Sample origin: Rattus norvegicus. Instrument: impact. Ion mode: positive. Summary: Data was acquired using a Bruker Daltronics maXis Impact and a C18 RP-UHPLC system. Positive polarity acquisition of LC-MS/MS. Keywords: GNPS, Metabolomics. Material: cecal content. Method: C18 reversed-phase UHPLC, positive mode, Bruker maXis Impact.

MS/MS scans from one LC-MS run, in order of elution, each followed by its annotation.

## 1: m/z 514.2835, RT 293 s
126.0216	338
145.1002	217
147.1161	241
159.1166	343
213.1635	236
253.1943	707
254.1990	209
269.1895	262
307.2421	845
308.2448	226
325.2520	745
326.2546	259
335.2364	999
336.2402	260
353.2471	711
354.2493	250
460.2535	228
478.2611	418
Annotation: Likely formula C26H43NO7S ([M+H]+, ion C26H44NO7S+). Likely class: Steroids and steroid derivatives.
Peak formulas, by exact mass: 478.2611 C26H40NO5S+ (2 H2O lost); 335.2364 C24H31O+; 325.2520 C23H33O+; 269.1895 C19H25O+; 253.1943 C19H25+; 213.1635 C16H21+; 159.1166 C12H15+; 147.1161 C11H15+; 145.1002 C11H13+; 126.0216 C2H8NO3S+
Possible structures for C26H43NO7S [M+H]+ (probability): 0.17 CC(=CCC(=O)NCCS(=O)(=O)O)C1CCC2C3C(O)C(O)C4CC(O)CCC4(C)C3CCC12C (in silico); 0.04 CC(=CCC(=O)NCCS(=O)(=O)O)C1CCC2C3C(O)CC4CC(O)CCC4(C)C3CC(O)C12C (in silico); 0.79 other

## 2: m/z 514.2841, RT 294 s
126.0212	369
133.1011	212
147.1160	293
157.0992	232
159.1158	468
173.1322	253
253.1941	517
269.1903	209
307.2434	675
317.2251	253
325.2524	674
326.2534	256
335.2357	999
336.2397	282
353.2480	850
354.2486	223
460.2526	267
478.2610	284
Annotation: Likely formula C26H43NO7S ([M+H]+, ion C26H44NO7S+). Likely class: Steroids and steroid derivatives.
Peak formulas, by exact mass: 478.2610 C26H40NO5S+ (2 H2O lost); 460.2526 C26H38NO4S+ (3 H2O lost); 335.2357 C24H31O+; 317.2251 C24H29+; 307.2434 C20H35S+; 269.1903 C19H25O+; 253.1941 C19H25+; 173.1322 C13H17+; 159.1158 C12H15+; 147.1160 C11H15+; 133.1011 C10H13+; 126.0212 C2H8NO3S+
Possible structures for C26H43NO7S [M+H]+ (probability): 0.20 CC(=CCC(=O)NCCS(=O)(=O)O)C1CCC2C3C(O)C(O)C4CC(O)CCC4(C)C3CCC12C (in silico); 0.03 CC(C=CC(=O)NCCS(=O)(=O)O)C1CCC2C3C(O)CC4CC(O)CCC4(C)C3CC(O)C12C (in silico); 0.77 other

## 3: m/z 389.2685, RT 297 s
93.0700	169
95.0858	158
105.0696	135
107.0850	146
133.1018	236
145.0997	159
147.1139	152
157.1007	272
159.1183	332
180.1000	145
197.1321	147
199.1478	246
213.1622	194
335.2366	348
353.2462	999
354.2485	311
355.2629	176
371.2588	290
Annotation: The ion is C24H37O4+.
Peak formulas, by exact mass: 371.2588 C24H35O3+ (H2O lost); 353.2462 C24H33O2+ (2 H2O lost); 335.2366 C24H31O+ (3 H2O lost); 213.1622 C16H21+; 199.1478 C15H19+; 197.1321 C15H17+; 157.1007 C12H13+; 145.0997 C11H13+; 133.1018 C10H13+; 107.0850 C8H11+; 105.0696 C8H9+; 95.0858 C7H11+; 93.0700 C7H9+
Possible structures (probability): 0.15 3-Dehydrocholic acid, CC(CCC(=O)O)C1CCC2C3C(O)CC4CC(=O)CCC4(C)C3CC(O)C12C as [M+H-H2O]+; 0.07 3,12-Diketocholanic acid, CC(CCC(=O)O)C1CCC2C3CCC4CC(=O)CCC4(C)C3CC(=O)C12C as [M+H]+; 0.05 CC(CCC(=O)O)C1CCC2C3C(O)CC4(O)CC(O)CCC4(C)C3CC(O)C12C as [M+H-2H2O]+; 0.04 CC(CCC(=O)O)C1CCC2C3C(O)C(O)C4CC(O)CCC4(C)C3CC(O)C12C as [M+H-2H2O]+; 0.04 1beta-Hydroxycholic acid, CC(CCC(=O)O)C1CCC2C3C(O)CC4CC(O)CC(O)C4(C)C3CC(O)C12C as [M+H-2H2O]+; 0.65 other

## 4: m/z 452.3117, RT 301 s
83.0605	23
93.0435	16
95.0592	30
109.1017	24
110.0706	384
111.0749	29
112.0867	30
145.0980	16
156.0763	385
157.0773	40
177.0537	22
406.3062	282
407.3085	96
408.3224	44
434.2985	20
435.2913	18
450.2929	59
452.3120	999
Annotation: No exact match. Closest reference: FA 18:2 amide of histidine ([M+H]+ 418.3064), shifted by +34.0055 (+H2O2). Ion C24H42N3O5+, neutral C24H41N3O5. The scaffold is a hypothesis.
Peak formulas, by exact mass: 452.3120 C24H42N3O5+ (precursor); 434.2985 C24H40N3O4+ (H2O lost); 406.3062 C23H40N3O3+ (CH2O2 lost); 156.0763 C6H10N3O2+; 112.0867 C5H10N3+; 110.0706 C5H8N3+; 95.0592 C5H7N2+; 93.0435 C5H5N2+; 83.0605 C4H7N2+

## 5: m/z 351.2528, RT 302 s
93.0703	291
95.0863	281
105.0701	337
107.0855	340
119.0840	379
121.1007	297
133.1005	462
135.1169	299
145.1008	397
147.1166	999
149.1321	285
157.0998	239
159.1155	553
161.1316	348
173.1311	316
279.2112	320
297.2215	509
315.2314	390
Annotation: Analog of pregnenolone (CC(=O)C1CCC2C3CC=C4CC(O)CCC4(C)C3CCC12C); mass difference +34.0055, +H2O2. So [M+H]+ of C21H34O4. Treat the relationship as a lead only.
Peak formulas, by exact mass: 315.2314 C21H31O2+ (2 H2O lost); 173.1311 C13H17+; 161.1316 C12H17+; 159.1155 C12H15+; 157.0998 C12H13+; 149.1321 C11H17+; 147.1166 C11H15+; 145.1008 C11H13+; 135.1169 C10H15+; 133.1005 C10H13+; 121.1007 C9H13+; 119.0840 C9H11+; 107.0855 C8H11+; 105.0701 C8H9+; 95.0863 C7H11+; 93.0703 C7H9+

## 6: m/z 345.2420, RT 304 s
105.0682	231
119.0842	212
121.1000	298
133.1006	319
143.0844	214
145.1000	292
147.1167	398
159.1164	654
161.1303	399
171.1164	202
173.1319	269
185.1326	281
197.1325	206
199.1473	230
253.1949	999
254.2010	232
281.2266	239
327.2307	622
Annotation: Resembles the [M+H-H2O]+ spectrum of a known compound (CC1(C(=O)O)CCCC2(C)C1CCC13CC(CCC21)C1(CO)OC31, m/z 317.2111); the precursor differs by +C2H4. Ion formula C22H33O3+. The link is tentative.
Peak formulas, by exact mass: 327.2307 C22H31O2+ (H2O lost); 281.2266 C21H29+ (CH2O2 + H2O lost); 253.1949 C19H25+ (C3H8O3 lost); 199.1473 C15H19+; 197.1325 C15H17+; 185.1326 C14H17+; 173.1319 C13H17+; 171.1164 C13H15+; 159.1164 C12H15+; 147.1167 C11H15+; 145.1000 C11H13+; 143.0844 C11H11+; 133.1006 C10H13+; 121.1000 C9H13+; 119.0842 C9H11+

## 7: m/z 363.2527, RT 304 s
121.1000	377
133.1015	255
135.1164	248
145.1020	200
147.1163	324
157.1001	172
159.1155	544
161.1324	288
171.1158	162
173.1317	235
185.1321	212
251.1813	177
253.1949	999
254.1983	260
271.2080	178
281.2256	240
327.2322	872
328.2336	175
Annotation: Level 3: related to the [M+H-H2O]+ ion of a known compound, COC(=O)CCC(C)C1CC(O)C2C3C(O)CC4CC(O)CCC4(C)C3CCC12C, with -C3H6 (-42.0470 Da). Ion formula C22H35O4+. The link is tentative.
Peak formulas, by exact mass: 327.2322 C22H31O2+ (2 H2O lost); 253.1949 C19H25+; 185.1321 C14H17+; 173.1317 C13H17+; 171.1158 C13H15+; 161.1324 C12H17+; 159.1155 C12H15+; 157.1001 C12H13+; 147.1163 C11H15+; 135.1164 C10H15+; 133.1015 C10H13+; 121.1000 C9H13+

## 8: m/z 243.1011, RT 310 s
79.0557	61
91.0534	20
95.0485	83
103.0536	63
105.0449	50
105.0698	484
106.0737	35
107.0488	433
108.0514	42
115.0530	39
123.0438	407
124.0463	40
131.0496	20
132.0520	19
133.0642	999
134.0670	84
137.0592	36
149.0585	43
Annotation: [M+H]+, C15H14O3, Oc1ccc(C2COc3cc(O)ccc3C2)cc1, Equol [level 2]. Class: Phenylpropanoids and polyketides / Isoflavonoids.
Peak formulas, by exact mass: 149.0585 C9H9O2+ (C6H6O lost); 133.0642 C9H9O+; 123.0438 C7H7O2+; 107.0488 C7H7O+ hydroxybenzyl; 105.0698 C8H9+; 103.0536 C8H7+; 95.0485 C6H7O+

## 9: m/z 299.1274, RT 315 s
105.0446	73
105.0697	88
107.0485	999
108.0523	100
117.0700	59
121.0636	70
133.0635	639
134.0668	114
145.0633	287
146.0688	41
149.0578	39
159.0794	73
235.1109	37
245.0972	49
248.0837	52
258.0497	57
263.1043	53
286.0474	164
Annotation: Tentative: Enterolactone (C18H18O4, [M+H]+), O=C1OCC(Cc2cccc(O)c2)C1Cc1cccc(O)c1, or a close isomer.
Peak formulas, by exact mass: 263.1043 C18H15O2+ (2 H2O lost); 235.1109 C17H15O+ (CH2O2 + H2O lost); 159.0794 C11H11O+; 145.0633 C10H9O+; 133.0635 C9H9O+; 121.0636 C8H9O+; 107.0485 C7H7O+; 105.0697 C8H9+

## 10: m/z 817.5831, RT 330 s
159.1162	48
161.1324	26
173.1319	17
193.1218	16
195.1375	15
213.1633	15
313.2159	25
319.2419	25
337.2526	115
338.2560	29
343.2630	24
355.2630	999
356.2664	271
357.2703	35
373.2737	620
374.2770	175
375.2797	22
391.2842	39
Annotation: The ion is C48H81O10+. Likely class: Steroids and steroid derivatives.
Peak formulas, by exact mass: 373.2737 C24H37O3+; 355.2630 C24H35O2+; 337.2526 C24H33O+; 159.1162 C12H15+
Possible structures for C24H40O5 [2M+H]+ (probability): 0.30 cholic acid, CC(CCC(=O)O)C1CCC2C3C(O)CC4CC(O)CCC4(C)C3CC(O)C12C; 0.70 other

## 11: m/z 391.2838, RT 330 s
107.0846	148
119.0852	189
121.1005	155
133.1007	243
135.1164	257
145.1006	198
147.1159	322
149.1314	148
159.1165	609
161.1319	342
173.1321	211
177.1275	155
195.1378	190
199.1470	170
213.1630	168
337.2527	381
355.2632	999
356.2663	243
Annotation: Likely formula C24H38O4 ([M+H]+, ion C24H39O4+).
Peak formulas, by exact mass: 355.2632 C24H35O2+ (2 H2O lost); 337.2527 C24H33O+ (3 H2O lost); 213.1630 C16H21+; 199.1470 C15H19+; 195.1378 C12H19O2+; 177.1275 C12H17O+; 173.1321 C13H17+; 161.1319 C12H17+; 159.1165 C12H15+; 149.1314 C11H17+; 147.1159 C11H15+; 145.1006 C11H13+; 135.1164 C10H15+; 133.1007 C10H13+; 121.1005 C9H13+; 119.0852 C9H11+; 107.0846 C8H11+
Possible structures (probability): 0.16 CC(CCC(=O)O)C1CCC2C3CC(=O)C4CC(O)CCC4(C)C3CCC12C as [M+H]+; 0.06 3beta,7beta-Dihydroxychol-5-en-24-oic Acid, CC(CCC(=O)O)C1CCC2C3C(O)C=C4CC(O)CCC4(C)C3CCC12C as [M+H]+; 0.04 Muricholic acid, CC(CCC(=O)O)C1CCC2C3C(O)C(O)C4CC(O)CCC4(C)C3CCC12C as [M+H-H2O]+; 0.04 12alpha-hydroxy-3-oxo-5beta-cholan-24-oate, CC(CCC(=O)O)C1CCC2C3CCC4CC(=O)CCC4(C)C3CC(O)C12C as [M+H]+; 0.70 other

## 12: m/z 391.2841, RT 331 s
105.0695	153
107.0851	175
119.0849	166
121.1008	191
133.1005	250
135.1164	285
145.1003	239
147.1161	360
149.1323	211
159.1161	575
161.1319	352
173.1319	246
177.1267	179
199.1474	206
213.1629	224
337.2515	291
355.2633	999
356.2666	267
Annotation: Likely formula C24H38O4 ([M+H]+, ion C24H39O4+). Likely class: Steroids and steroid derivatives.
Peak formulas, by exact mass: 355.2633 C24H35O2+ (2 H2O lost); 337.2515 C24H33O+ (3 H2O lost); 213.1629 C16H21+; 199.1474 C15H19+; 177.1267 C12H17O+; 173.1319 C13H17+; 161.1319 C12H17+; 159.1161 C12H15+; 149.1323 C11H17+; 147.1161 C11H15+; 145.1003 C11H13+; 135.1164 C10H15+; 133.1005 C10H13+; 121.1008 C9H13+; 119.0849 C9H11+; 107.0851 C8H11+; 105.0695 C8H9+
Possible structures (probability): 0.16 CC(CCC(=O)O)C1CCC2C3CC(=O)C4CC(O)CCC4(C)C3CCC12C as [M+H]+; 0.06 3beta,7beta-Dihydroxychol-5-en-24-oic Acid, CC(CCC(=O)O)C1CCC2C3C(O)C=C4CC(O)CCC4(C)C3CCC12C as [M+H]+; 0.04 Muricholic acid, CC(CCC(=O)O)C1CCC2C3C(O)C(O)C4CC(O)CCC4(C)C3CCC12C as [M+H-H2O]+; 0.04 12alpha-hydroxy-3-oxo-5beta-cholan-24-oate, CC(CCC(=O)O)C1CCC2C3CCC4CC(=O)CCC4(C)C3CC(O)C12C as [M+H]+; 0.70 other

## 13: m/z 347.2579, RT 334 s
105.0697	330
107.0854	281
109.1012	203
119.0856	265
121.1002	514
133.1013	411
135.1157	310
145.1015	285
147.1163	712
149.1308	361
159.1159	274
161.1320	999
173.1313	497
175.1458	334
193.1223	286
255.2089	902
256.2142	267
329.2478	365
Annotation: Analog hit: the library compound | CC(C(O)CC(=O)O)C1CCC2C3C(O)CC4CC(O)CCC4(C)C3CCC12C | [M+H-2H2O]+ | delta -26.0157 | -C2H2. Ion formula C22H35O3+. Treat the relationship as a lead only.
Peak formulas, by exact mass: 329.2478 C22H33O2+ (H2O lost); 255.2089 C19H27+ (C3H8O3 lost); 193.1223 C12H17O2+; 173.1313 C13H17+; 161.1320 C12H17+; 159.1159 C12H15+; 149.1308 C11H17+; 147.1163 C11H15+; 145.1015 C11H13+; 135.1157 C10H15+; 133.1013 C10H13+; 121.1002 C9H13+; 119.0856 C9H11+; 109.1012 C8H13+; 107.0854 C8H11+; 105.0697 C8H9+

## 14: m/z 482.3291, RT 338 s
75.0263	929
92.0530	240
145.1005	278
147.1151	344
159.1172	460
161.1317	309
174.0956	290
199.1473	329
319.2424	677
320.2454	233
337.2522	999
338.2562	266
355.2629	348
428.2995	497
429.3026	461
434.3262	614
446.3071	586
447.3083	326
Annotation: Likely formula C27H47NO4S ([M+H]+, ion C27H48NO4S+).
Peak formulas, by exact mass: 446.3071 C27H44NO2S+ (2 H2O lost); 434.3262 C26H44NO4+ (CH4S lost); 429.3026 C24H45O4S+ (C3H3N lost); 428.2995 C27H42NOS+ (3 H2O lost); 199.1473 C15H19+; 161.1317 C12H17+; 159.1172 C12H15+; 147.1151 C11H15+; 145.1005 C11H13+; 92.0530 C3H10NS+; 75.0263 C3H7S+
Possible structures for C27H47NO4S [M+H]+ (probability): 0.47 CSCCNC(=O)CCC(C)C1CCC2C3C(O)C(O)C4CC(O)CCC4(C)C3CCC12C; 0.06 CSCCNC(=O)CCC(C)C1CCC2C3C(O)CC4CC(O)CCC4(C)C3CC(O)C12C; 0.47 other

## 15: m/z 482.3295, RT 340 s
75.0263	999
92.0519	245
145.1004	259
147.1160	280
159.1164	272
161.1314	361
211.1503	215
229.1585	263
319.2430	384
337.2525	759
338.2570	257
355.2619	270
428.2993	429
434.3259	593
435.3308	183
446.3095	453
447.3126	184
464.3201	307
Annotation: Likely formula C27H47NO4S ([M+H]+, ion C27H48NO4S+). Likely class: Steroids and steroid derivatives.
Peak formulas, by exact mass: 464.3201 C27H46NO3S+ (H2O lost); 446.3095 C27H44NO2S+ (2 H2O lost); 434.3259 C26H44NO4+ (CH4S lost); 428.2993 C27H42NOS+ (3 H2O lost); 355.2619 C24H35O2+; 229.1585 C16H21O+; 211.1503 C13H23S+; 161.1314 C12H17+; 159.1164 C12H15+; 147.1160 C11H15+; 145.1004 C11H13+; 92.0519 C3H10NS+; 75.0263 C3H7S+
Possible structures for C27H47NO4S [M+H]+ (probability): 0.47 CSCCNC(=O)CCC(C)C1CCC2C3C(O)C(O)C4CC(O)CCC4(C)C3CCC12C; 0.06 CSCCNC(=O)CCC(C)C1CCC2C3C(O)CC4CC(O)CCC4(C)C3CC(O)C12C; 0.47 other

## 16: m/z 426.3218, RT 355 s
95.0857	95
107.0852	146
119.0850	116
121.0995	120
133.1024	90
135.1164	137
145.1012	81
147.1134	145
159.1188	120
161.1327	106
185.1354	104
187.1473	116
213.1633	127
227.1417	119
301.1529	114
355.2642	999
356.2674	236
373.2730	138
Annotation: C24H40O5, [M+NH4]+: cholic acid or an isomer (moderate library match). CC(CCC(=O)O)C1CCC2C3C(O)CC4CC(O)CCC4(C)C3CC(O)C12C. Compound class: Lipids and lipid-like molecules > Steroids and steroid derivatives.
Peak formulas, by exact mass: 373.2730 C24H37O3+ (2 H2O + NH3 lost); 355.2642 C24H35O2+ (H9NO3 lost); 227.1417 C16H19O+; 213.1633 C16H21+; 187.1473 C14H19+; 161.1327 C12H17+; 145.1012 C11H13+; 135.1164 C10H15+; 119.0850 C9H11+; 107.0852 C8H11+; 95.0857 C7H11+

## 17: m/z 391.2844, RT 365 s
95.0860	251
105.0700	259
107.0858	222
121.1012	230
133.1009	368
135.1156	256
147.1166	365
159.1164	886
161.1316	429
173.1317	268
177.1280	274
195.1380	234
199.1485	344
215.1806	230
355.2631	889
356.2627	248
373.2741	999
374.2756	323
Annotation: Likely formula C24H38O4 ([M+H]+, ion C24H39O4+). Likely class: Steroids and steroid derivatives.
Peak formulas, by exact mass: 373.2741 C24H37O3+ (H2O lost); 355.2631 C24H35O2+ (2 H2O lost); 199.1485 C15H19+; 195.1380 C12H19O2+; 177.1280 C12H17O+; 173.1317 C13H17+; 161.1316 C12H17+; 159.1164 C12H15+; 147.1166 C11H15+; 135.1156 C10H15+; 133.1009 C10H13+; 121.1012 C9H13+; 107.0858 C8H11+; 105.0700 C8H9+; 95.0860 C7H11+
Possible structures for C24H38O4 [M+H]+ (probability): 0.09 CC(CCC(=O)O)C1CCC2C3CC(=O)C4CC(O)CCC4(C)C3CCC12C; 0.05 3beta,7beta-Dihydroxychol-5-en-24-oic Acid, CC(CCC(=O)O)C1CCC2C3C(O)C=C4CC(O)CCC4(C)C3CCC12C; 0.86 other

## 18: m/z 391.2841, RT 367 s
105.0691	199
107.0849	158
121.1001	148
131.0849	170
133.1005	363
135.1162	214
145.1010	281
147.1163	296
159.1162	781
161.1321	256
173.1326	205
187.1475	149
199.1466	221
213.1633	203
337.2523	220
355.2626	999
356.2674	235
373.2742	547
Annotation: Likely formula C24H38O4 ([M+H]+, ion C24H39O4+). Likely class: Steroids and steroid derivatives.
Peak formulas, by exact mass: 373.2742 C24H37O3+ (H2O lost); 355.2626 C24H35O2+ (2 H2O lost); 337.2523 C24H33O+ (3 H2O lost); 213.1633 C16H21+; 199.1466 C15H19+; 187.1475 C14H19+; 173.1326 C13H17+; 161.1321 C12H17+; 159.1162 C12H15+; 147.1163 C11H15+; 145.1010 C11H13+; 135.1162 C10H15+; 133.1005 C10H13+; 131.0849 C10H11+; 121.1001 C9H13+; 107.0849 C8H11+; 105.0691 C8H9+
Possible structures for C24H38O4 [M+H]+ (probability): 0.09 CC(CCC(=O)O)C1CCC2C3CC(=O)C4CC(O)CCC4(C)C3CCC12C; 0.05 3beta,7beta-Dihydroxychol-5-en-24-oic Acid, CC(CCC(=O)O)C1CCC2C3C(O)C=C4CC(O)CCC4(C)C3CCC12C; 0.86 other

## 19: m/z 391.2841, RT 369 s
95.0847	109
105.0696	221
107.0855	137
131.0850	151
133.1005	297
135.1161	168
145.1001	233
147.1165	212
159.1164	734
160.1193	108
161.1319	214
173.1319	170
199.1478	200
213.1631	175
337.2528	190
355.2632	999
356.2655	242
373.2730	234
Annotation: Likely formula C24H38O4 ([M+H]+, ion C24H39O4+). Likely class: Steroids and steroid derivatives.
Peak formulas, by exact mass: 373.2730 C24H37O3+ (H2O lost); 355.2632 C24H35O2+ (2 H2O lost); 337.2528 C24H33O+ (3 H2O lost); 213.1631 C16H21+; 199.1478 C15H19+; 173.1319 C13H17+; 161.1319 C12H17+; 159.1164 C12H15+; 147.1165 C11H15+; 145.1001 C11H13+; 135.1161 C10H15+; 133.1005 C10H13+; 131.0850 C10H11+; 107.0855 C8H11+; 105.0696 C8H9+; 95.0847 C7H11+
Possible structures for C24H38O4 [M+H]+ (probability): 0.09 CC(CCC(=O)O)C1CCC2C3CC(=O)C4CC(O)CCC4(C)C3CCC12C; 0.05 3beta,7beta-Dihydroxychol-5-en-24-oic Acid, CC(CCC(=O)O)C1CCC2C3C(O)C=C4CC(O)CCC4(C)C3CCC12C; 0.86 other

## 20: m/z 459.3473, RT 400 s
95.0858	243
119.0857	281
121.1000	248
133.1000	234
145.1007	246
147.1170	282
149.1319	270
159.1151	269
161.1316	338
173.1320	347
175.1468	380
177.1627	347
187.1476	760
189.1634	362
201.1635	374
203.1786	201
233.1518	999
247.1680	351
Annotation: Likely formula C29H46O4 ([M+H]+, ion C29H47O4+).
Peak formulas, by exact mass: 247.1680 C16H23O2+; 233.1518 C15H21O2+; 203.1786 C15H23+; 201.1635 C15H21+; 189.1634 C14H21+; 187.1476 C14H19+; 177.1627 C13H21+; 175.1468 C13H19+; 173.1320 C13H17+; 161.1316 C12H17+; 159.1151 C12H15+; 149.1319 C11H17+; 147.1170 C11H15+; 145.1007 C11H13+; 133.1000 C10H13+; 121.1000 C9H13+; 119.0857 C9H11+; 95.0858 C7H11+

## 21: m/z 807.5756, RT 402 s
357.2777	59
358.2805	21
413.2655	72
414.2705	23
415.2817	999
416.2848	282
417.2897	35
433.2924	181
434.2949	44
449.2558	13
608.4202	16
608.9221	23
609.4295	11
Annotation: The ion is C48H80NaO8+. Likely class: Steroids and steroid derivatives.
Peak formulas, by exact mass: 357.2777 C24H37O2+

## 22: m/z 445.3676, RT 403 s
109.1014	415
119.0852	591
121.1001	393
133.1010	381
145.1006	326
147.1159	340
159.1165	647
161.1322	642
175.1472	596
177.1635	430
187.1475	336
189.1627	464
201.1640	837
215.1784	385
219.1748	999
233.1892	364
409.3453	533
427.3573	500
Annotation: Likely formula C29H48O3 ([M+H]+, ion C29H49O3+).
Peak formulas, by exact mass: 427.3573 C29H47O2+ (H2O lost); 409.3453 C29H45O+ (2 H2O lost); 233.1892 C16H25O+; 219.1748 C15H23O+; 215.1784 C16H23+; 201.1640 C15H21+; 189.1627 C14H21+; 187.1475 C14H19+; 177.1635 C13H21+; 175.1472 C13H19+; 161.1322 C12H17+; 159.1165 C12H15+; 147.1159 C11H15+; 145.1006 C11H13+; 133.1010 C10H13+; 121.1001 C9H13+; 119.0852 C9H11+; 109.1014 C8H13+

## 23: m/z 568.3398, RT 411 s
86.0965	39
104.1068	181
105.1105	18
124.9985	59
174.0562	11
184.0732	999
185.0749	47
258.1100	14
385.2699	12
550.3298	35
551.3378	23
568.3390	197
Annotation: lysophosphatidylcholine; LPC 22:6; C30H50NO7P; [M+H]+. Double-bond position and branching are not determined.
Peak formulas, by exact mass: 568.3390 C30H51NO7P+ (precursor); 184.0732 C5H15NO4P+; 124.9985 C2H6O4P+; 104.1068 C5H14NO+

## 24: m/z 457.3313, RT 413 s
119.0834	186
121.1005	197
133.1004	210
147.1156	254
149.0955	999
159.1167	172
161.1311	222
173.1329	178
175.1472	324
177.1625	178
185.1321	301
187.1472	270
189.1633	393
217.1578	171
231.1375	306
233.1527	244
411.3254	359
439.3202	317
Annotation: Likely formula C29H44O4 ([M+H]+, ion C29H45O4+).
Peak formulas, by exact mass: 439.3202 C29H43O3+ (H2O lost); 411.3254 C28H43O2+ (CH2O2 lost); 233.1527 C15H21O2+; 231.1375 C15H19O2+; 217.1578 C15H21O+; 189.1633 C14H21+; 187.1472 C14H19+; 185.1321 C14H17+; 177.1625 C13H21+; 175.1472 C13H19+; 173.1329 C13H17+; 161.1311 C12H17+; 159.1167 C12H15+; 149.0955 C10H13O+; 147.1156 C11H15+; 133.1004 C10H13+; 121.1005 C9H13+
Possible structures for C29H44O4 [M+H]+ (probability): 0.11 30-Norhederagenin, C=C1CCC2(C(=O)O)CCC3(C)C(=CCC4C5(C)CCC(O)C(C)(CO)C5CCC43C)C2C1; 0.04 CC(C)=CCCC1=C2C(CC3(C)C2CC(O)C2C4(C)CCC(O)C(C)C4CCC23C)OC1=O; 0.85 other

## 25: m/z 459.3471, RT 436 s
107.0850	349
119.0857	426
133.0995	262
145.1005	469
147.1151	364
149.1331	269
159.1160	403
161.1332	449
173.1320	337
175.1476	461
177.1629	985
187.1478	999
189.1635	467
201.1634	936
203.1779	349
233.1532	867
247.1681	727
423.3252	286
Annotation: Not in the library, but it fragments like ilexgeninA (CC1CCC2(C(=O)O)CCC3(C)C(=CCC4C5(C)CCC(O)C(C)(C(=O)O)C5CCC43C)C2C1(C)O) offset by -43.9898 = -CO2. Likely C29H46O4, observed as [M+H]+. The link is tentative.
Peak formulas, by exact mass: 423.3252 C29H43O2+ (2 H2O lost); 247.1681 C16H23O2+; 203.1779 C15H23+; 201.1634 C15H21+; 189.1635 C14H21+; 187.1478 C14H19+; 177.1629 C13H21+; 175.1476 C13H19+; 173.1320 C13H17+; 159.1160 C12H15+; 147.1151 C11H15+; 145.1005 C11H13+; 119.0857 C9H11+; 107.0850 C8H11+

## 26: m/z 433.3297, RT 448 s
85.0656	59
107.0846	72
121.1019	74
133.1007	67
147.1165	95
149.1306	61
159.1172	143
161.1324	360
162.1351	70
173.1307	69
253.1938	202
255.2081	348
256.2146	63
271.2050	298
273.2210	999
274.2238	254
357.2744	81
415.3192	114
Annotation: Likely formula C27H44O4 ([M+H]+, ion C27H45O4+).
Peak formulas, by exact mass: 415.3192 C27H43O3+ (H2O lost); 273.2210 C19H29O+; 271.2050 C19H27O+; 255.2081 C19H27+; 173.1307 C13H17+; 161.1324 C12H17+; 159.1172 C12H15+; 147.1165 C11H15+; 133.1007 C10H13+; 107.0846 C8H11+; 85.0656 C5H9O+

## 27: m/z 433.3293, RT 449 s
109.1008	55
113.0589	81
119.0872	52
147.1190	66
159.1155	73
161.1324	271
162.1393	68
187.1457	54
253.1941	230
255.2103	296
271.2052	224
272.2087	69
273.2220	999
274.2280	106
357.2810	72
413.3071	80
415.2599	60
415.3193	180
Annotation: Likely formula C27H44O4 ([M+H]+, ion C27H45O4+).
Peak formulas, by exact mass: 415.3193 C27H43O3+ (H2O lost); 273.2220 C19H29O+; 271.2052 C19H27O+; 255.2103 C19H27+; 161.1324 C12H17+; 159.1155 C12H15+; 113.0589 C6H9O2+; 109.1008 C8H13+

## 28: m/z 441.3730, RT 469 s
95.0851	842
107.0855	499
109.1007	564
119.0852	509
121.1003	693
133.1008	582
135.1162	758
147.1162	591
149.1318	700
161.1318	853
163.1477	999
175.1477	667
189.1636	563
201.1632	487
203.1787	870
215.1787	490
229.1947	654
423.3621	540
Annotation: Level 2: Soyaspongenol C | C30H48O2 | [M+H]+ | CC1(C)C=CC2(C)CCC3(C)C(=CCC4C5(C)CCC(O)C(C)(CO)C5CCC43C)C2C1. Belongs to Prenol lipids.
Peak formulas, by exact mass: 423.3621 C30H47O+ (H2O lost); 229.1947 C17H25+; 215.1787 C16H23+; 203.1787 C15H23+; 201.1632 C15H21+; 189.1636 C14H21+; 175.1477 C13H19+; 163.1477 C12H19+; 161.1318 C12H17+; 149.1318 C11H17+; 147.1162 C11H15+; 135.1162 C10H15+; 133.1008 C10H13+; 121.1003 C9H13+; 119.0852 C9H11+; 109.1007 C8H13+; 107.0855 C8H11+; 95.0851 C7H11+
